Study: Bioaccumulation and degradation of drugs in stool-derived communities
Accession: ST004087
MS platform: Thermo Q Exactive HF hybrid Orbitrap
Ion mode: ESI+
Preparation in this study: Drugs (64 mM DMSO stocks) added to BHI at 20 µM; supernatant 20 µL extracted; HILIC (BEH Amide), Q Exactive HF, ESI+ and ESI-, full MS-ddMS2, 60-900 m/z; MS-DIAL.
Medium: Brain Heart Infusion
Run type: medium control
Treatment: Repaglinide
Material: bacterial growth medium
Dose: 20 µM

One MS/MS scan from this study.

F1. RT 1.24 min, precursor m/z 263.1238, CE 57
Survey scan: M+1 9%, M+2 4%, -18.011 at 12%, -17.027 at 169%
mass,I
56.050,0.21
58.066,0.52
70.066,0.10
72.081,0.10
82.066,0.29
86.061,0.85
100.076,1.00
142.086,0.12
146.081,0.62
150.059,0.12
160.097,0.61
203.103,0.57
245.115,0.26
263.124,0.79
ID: C10H19N2O6+; most likely C10H18N2O6 as [M+H]+. No structure assigned. Likely class: Carboxylic acids and derivatives. Estimated probability 0.82.
Assigned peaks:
- 56.050 C3H6N+
- 58.066 C3H8N+
- 70.066 C4H8N+
- 72.081 C4H10N+
- 82.066 C5H8N+
- 86.061 C4H8NO+
- 100.076 C5H10NO+
- 142.086 C7H12NO2+
- 146.081 C6H12NO3+
- 160.097 C7H14NO3+
- 203.103 C8H15N2O4+
- 245.115 C10H17N2O5+
- 263.124 precursor
